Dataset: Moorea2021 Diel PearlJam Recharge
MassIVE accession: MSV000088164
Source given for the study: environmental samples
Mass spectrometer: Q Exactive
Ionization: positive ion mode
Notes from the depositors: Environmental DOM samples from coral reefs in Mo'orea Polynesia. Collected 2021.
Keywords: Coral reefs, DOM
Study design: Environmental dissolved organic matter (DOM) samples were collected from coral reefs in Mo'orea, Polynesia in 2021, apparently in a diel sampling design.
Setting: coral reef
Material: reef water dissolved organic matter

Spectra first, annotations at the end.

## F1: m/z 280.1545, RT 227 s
85.0286 100 C4H5O2+
91.0541 5 C7H7+
144.1023 4 C7H14NO2+
188.1080 3
189.0546 2
217.1069 5
220.0969 2
221.0810 10 C12H13O4+ loss of C3H9N
234.1129 4
248.1275 3
262.1053 6
262.1436 6 C15H20NO3+ loss of H2O
280.1550 74 C15H22NO4+ precursor
## F2: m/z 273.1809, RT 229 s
83.0857 38 C6H11+
100.1121 7 C6H14N+
128.1070 100 C7H14NO+
145.1337 11 C7H17N2O+
210.1490 2
227.1756 12 C12H23N2O2+ loss of CH2O2
237.1601 3
245.1861 3
255.1705 85 C13H23N2O3+ loss of H2O
273.1811 11 C13H25N2O4+ precursor
## F3: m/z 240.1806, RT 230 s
89.0599 4 C4H9O2+ from *COCCOC
103.0754 100 C5H11O2+ from *CCOCCOC
133.0859 3
147.1017 18 C7H15O3+ from *CCOCCOCCOC
222.1124 4
223.1542 19 C10H23O5+ loss of NH3
## F4: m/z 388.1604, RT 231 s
89.0599 32 C4H9O2+
133.0861 32 C6H13O3+
261.1123 38 C15H17O4+
289.1073 47 C16H17O5+ loss of CH9NO4
289.1436 28
307.1180 75 C16H19O6+ loss of CH7NO3
317.1025 40 C17H17O6+ loss of H9NO3
317.1395 23
325.1292 45 C16H21O7+ loss of CH5NO2
335.1129 90 C17H19O7+ loss of 2 H2O + NH3
335.1500 35
353.1239 100 C17H21O8+ loss of H2O + NH3
353.1603 27
371.1342 36 C17H23O9+ loss of NH3
## F5: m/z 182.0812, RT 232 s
95.0492 5 C6H7O+ loss of C3H5NO2
123.0440 14 C7H7O2+ loss of C2H5NO
140.0707 91 C7H10NO2+ loss of C2H2O
141.0546 100 C7H9O3+ loss of C2H3N
164.1071 2
182.0813 3 C9H12NO3+ precursor
## F6: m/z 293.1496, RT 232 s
95.0492 14 C6H7O+
114.0915 17 C6H12NO+
124.0756 10 C7H10NO+
176.1067 7 C11H14NO+
202.1229 17 C13H16NO+ loss of C2H5NO3
204.1385 24 C13H18NO+ loss of C2H3NO3
229.1226 7
230.1171 15 C14H16NO2+ loss of CH5NO2
247.1462 16
248.1281 42 C14H18NO3+ loss of CH3NO
258.1126 8 C15H16NO3+ loss of H2O + NH3
275.1379 33
276.1228 24 C15H18NO4+ loss of NH3
293.1490 100 C15H21N2O4+ precursor
## F7: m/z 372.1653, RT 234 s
96.0808 5
114.0914 100
128.0707 2
131.1180 3
196.1333 3
206.1177 5 C12H16NO2+
224.1284 8 C12H18NO3+
241.1548 19
242.1388 9 C12H20NO4+
354.2389 3
## F8: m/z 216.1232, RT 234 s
93.0700 2
95.0492 12 C6H7O+
97.0649 3
99.0441 7 C5H7O2+
111.0805 4
135.0805 10 C9H11O+ loss of CH7NO3
139.0754 8 C8H11O2+ loss of C2H7NO2
153.0911 5 C9H13O2+ loss of CH5NO2
163.0755 14 C10H11O2+ loss of 2 H2O + NH3
181.0860 100 C10H13O3+ loss of H2O + NH3
199.0966 25 C10H15O4+ loss of NH3

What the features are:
F1 (280.1545): Composition C15H22NO4+; not identified further. Likely class: Fatty Acyls. Estimated probability 1.00.
F2 (273.1809): C13H25N2O4+; most likely C13H24N2O4 as [M+H]+. No structure assigned.
F3 (240.1806): Tetraglyme, COCCOCCOCCOCCOC; C10H22O5, [M+NH4]+. No standard was run. Likely class: Organooxygen compounds. Estimated probability 0.97.
Ranked candidates for C10H22O5 [M+NH4]+: Tetraglyme, COCCOCCOCCOCCOC (0.97) | none of these (0.03)
F4 (388.1604): C17H26NO9+; most likely C17H22O9 as [M+NH4]+. No structure assigned.
F5 (182.0812): Composition C9H12NO3+; not identified further. Estimated probability 1.00.
F6 (293.1496): Composition C15H21N2O4+; not identified further.
Ranked candidates for C15H20N2O4 [M+H]+: Bripiodionen, CC(C)C1OC(=C2C(=O)C(CC(N)=O)N=C2O)C=CC1C (0.16) | Epiderstatin, CC1CC(C)C(O)=NC1=CC(=O)CC1CC(=O)N=C(O)C1 (0.13) | CC1CC(C)C(O)=C(C(=N)CC2CC(=O)NC(=O)C2)C1=O (0.04) | none of these (0.67)
F7 (372.1653): Composition C17H26NO8+; not identified further. Estimated probability 0.98.
F8 (216.1232): Composition C10H18NO4+; not identified further.
